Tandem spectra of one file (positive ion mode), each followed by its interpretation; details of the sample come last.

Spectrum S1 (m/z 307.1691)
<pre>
107.050 (100.0) = C7H7O+
121.065 (10.4) = C8H9O+
131.049 (61.9) = C9H7O+
133.065 (40.6) = C9H9O+
147.080 (22.3) = C10H11O+
159.080 (34.7) = C11H11O+
171.080 (4.7) = C12H11O+
173.096 (58.6) = C12H13O+
187.112 (37.2) = C13H15O+
189.127 (7.0) = C13H17O+
213.127 (22.2) = C15H17O+
236.083 (4.4)
243.138 (8.2) = C16H19O2+
251.107 (12.5) = C17H15O2+
261.147 (6.6)
264.078 (9.6)
289.179 (7.5)
307.168 (29.3) = precursor
</pre>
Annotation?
Composition C21H23O2+; not identified further. Elutes at 229 s.

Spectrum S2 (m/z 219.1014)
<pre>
129.070 (13.9) = C10H9+
131.086 (19.3) = C10H11+
141.070 (14.5) = C11H9+
157.065 (14.1) = C11H9O+
158.073 (7.5)
159.081 (27.6) = C11H11O+
169.064 (10.0) = C12H9O+
170.072 (4.4)
173.096 (4.5) = C12H13O+
173.132 (7.0)
174.068 (40.0) = C11H10O2+•
175.075 (11.7) = C11H11O2+
186.067 (7.8)
189.091 (98.4) = C12H13O2+
190.094 (6.5)
191.107 (7.6) = C12H15O2+
201.091 (42.6) = C13H13O2+
219.102 (100.0) = precursor
</pre>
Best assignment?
Composition C13H15O3+; not identified further. Elutes at 229 s.

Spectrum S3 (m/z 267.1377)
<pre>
95.086 (4.7) = C7H11+
105.034 (6.9) = C7H5O+
121.101 (6.7) = C9H13+
131.086 (6.3) = C10H11+
159.081 (5.6) = C11H11O+
159.117 (6.2) = C12H15+
160.088 (6.7) = C11H12O+•
185.132 (10.6)
203.143 (20.3)
211.076 (38.2) = C14H11O2+
211.111 (10.5) = C15H15O+
212.081 (6.9)
213.091 (5.0) = C14H13O2+
221.153 (6.0)
225.091 (22.9) = C15H13O2+
239.106 (4.9) = C16H15O2+
249.128 (7.7) = C18H17O+
267.137 (100.0) = precursor
</pre>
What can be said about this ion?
Composition C18H19O2+; not identified further. Elutes at 230 s.
Candidates for C18H18O2 [M+H]+, with the chance of each: Honokiol, C=CCc1ccc(O)c(-c2ccc(O)c(CC=C)c2)c1, p=0.48; CC1=CC(=CC=C2C=CC(=O)C(C(C)C)=C2)C=CC1=O, p=0.03; Juncuenin B, C=Cc1c(C)c(O)cc2c1CCc1c-2ccc(O)c1C, p=0.03; other, p=0.46

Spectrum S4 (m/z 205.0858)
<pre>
91.055 (3.5) = C7H7+
93.070 (2.2) = C7H9+
103.055 (2.3) = C8H7+
113.964 (2.4)
115.055 (11.3) = C9H7+
117.070 (41.5) = C9H9+
145.065 (100.0) = C10H9O+
145.102 (3.8)
146.068 (4.9)
155.060 (9.0)
159.117 (3.9)
161.060 (8.7) = C10H9O2+
163.111 (2.6)
170.078 (2.6)
173.060 (90.2) = C11H9O2+
174.063 (4.4)
190.063 (7.6)
205.086 (28.8) = precursor
</pre>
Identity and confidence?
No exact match. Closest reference: Sinapyl alcohol, COc1cc(C=CCO)cc(OC)c1O ([M+H-H2O]+ 193.0859), shifted by +12.0000 (+C). That gives C12H13O3+. The formula is firmer than the structure. Elutes at 230 s.

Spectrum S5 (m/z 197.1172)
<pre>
56.965 (9.9)
67.055 (21.6) = C5H7+
81.070 (12.3) = C6H9+
85.065 (12.8) = C5H9O+
91.055 (48.6) = C7H7+
95.050 (9.9) = C6H7O+
105.070 (20.3) = C8H9+
117.070 (9.9) = C9H9+
119.086 (11.1) = C9H11+
133.101 (100.0) = C10H13+
137.060 (14.4) = C8H9O2+
137.096 (21.0) = C9H13O+
143.086 (14.7) = C11H11+
151.112 (71.6) = C10H15O+
155.086 (17.6)
161.096 (88.5) = C11H13O+
179.107 (81.4) = C11H15O2+
197.119 (32.2) = precursor
</pre>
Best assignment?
Ion C11H17O3+, likely [M+H]+ of C11H16O3; structure open. Elutes at 232 s.

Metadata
Acquired on: Q Exactive
Study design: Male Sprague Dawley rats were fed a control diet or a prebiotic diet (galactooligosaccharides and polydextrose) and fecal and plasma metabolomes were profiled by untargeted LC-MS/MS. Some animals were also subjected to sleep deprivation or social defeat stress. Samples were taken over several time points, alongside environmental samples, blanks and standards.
Sample: method: C18 reverse phase, positive mode, Q Exactive; run type: blank
Title: ONR Primary - Stool and Plasma
Keywords: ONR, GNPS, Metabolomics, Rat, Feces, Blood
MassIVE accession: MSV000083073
